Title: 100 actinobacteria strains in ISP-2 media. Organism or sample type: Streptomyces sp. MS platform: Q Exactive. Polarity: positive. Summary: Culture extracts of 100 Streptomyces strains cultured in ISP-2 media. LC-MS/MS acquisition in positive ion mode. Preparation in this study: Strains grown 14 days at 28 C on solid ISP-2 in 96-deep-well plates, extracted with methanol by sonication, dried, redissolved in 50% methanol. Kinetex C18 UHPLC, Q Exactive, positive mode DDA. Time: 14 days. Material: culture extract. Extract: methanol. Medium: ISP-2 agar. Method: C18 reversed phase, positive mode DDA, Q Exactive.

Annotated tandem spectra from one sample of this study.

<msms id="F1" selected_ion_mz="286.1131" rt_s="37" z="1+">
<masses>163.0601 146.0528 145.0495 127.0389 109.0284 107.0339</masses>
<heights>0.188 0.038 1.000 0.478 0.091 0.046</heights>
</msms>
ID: Likely formula C9H16O9 ([M+NH4]+, ion C9H20NO9+). Estimated probability 0.99.
Peaks:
- 163.0601 C6H11O5+
- 145.0495 C6H9O4+
- 127.0389 C6H7O3+
- 109.0284 C6H5O2+
- 107.0339 C3H7O4+

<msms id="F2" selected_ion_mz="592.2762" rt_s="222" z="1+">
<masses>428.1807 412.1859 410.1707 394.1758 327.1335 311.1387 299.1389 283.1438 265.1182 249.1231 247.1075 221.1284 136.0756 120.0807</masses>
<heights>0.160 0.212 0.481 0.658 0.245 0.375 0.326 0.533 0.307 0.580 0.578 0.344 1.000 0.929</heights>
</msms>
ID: Likely formula C31H34N4O7 ([M+NH4]+, ion C31H38N5O7+). Likely class: Carboxylic acids and derivatives. Estimated probability 0.99.
Candidates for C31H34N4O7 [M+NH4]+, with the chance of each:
- CC(O)C1NC(=O)C(Cc2ccccc2)NC(=O)C(Cc2ccc(O)cc2)NC(=O)C(Cc2ccc(O)cc2)NC1=O (in silico) (9%)
- CC(O)C1NC(=O)C(Cc2ccc(O)cc2)NC(=O)C(Cc2ccc(O)cc2)NC(=O)C(Cc2ccccc2)NC1=O (in silico) (8%)
- none of these (83%)
Peaks:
- 428.1807 C22H26N3O6+
- 412.1859 C22H26N3O5+
- 410.1707 C22H24N3O5+
- 394.1758 C22H24N3O4+
- 327.1335 C18H19N2O4+
- 311.1387 C18H19N2O3+
- 299.1389 C17H19N2O3+
- 283.1438 C17H19N2O2+
- 265.1182 C13H17N2O4+
- 249.1231 C13H17N2O3+
- 247.1075 C13H15N2O3+
- 221.1284 C12H17N2O2+
- 136.0756 C8H10NO+
- 120.0807 C8H10N+

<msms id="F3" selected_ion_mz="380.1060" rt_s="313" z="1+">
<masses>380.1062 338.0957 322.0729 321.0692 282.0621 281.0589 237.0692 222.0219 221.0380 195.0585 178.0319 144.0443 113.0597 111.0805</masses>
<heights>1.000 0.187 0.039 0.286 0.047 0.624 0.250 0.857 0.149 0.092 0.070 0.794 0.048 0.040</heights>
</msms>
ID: Likely formula C20H17N3O3S ([M+H]+, ion C20H18N3O3S+). Estimated probability 0.93.
Peaks:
- 380.1062 C20H18N3O3S+ (precursor)
- 338.0957 C18H16N3O2S+ (C2H2O lost)
- 321.0692 C18H13N2O2S+ (C2H5NO lost)
- 222.0219 C10H8NO3S+
- 195.0585 C9H11N2OS+
- 178.0319 C9H8NOS+
- 144.0443 C9H6NO+
- 113.0597 C6H9O2+
- 111.0805 C7H11O+

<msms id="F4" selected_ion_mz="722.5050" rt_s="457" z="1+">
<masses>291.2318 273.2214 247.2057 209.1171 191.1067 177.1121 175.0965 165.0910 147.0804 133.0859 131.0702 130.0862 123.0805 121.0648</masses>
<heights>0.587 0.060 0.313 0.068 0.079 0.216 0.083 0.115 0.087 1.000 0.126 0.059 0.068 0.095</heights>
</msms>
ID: Ion formula C37H72NO12+; adduct and structure open. Likely class: Phenol ethers. Estimated probability 0.99.
Peaks:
- 291.2318 C19H31O2+
- 273.2214 C19H29O+
- 247.2057 C17H27O+
- 209.1171 C12H17O3+
- 191.1067 C12H15O2+
- 177.1121 C8H17O4+
- 175.0965 C8H15O4+
- 165.0910 C10H13O2+
- 147.0804 C10H11O+
- 133.0859 C6H13O3+
- 131.0702 C6H11O3+
- 121.0648 C8H9O+
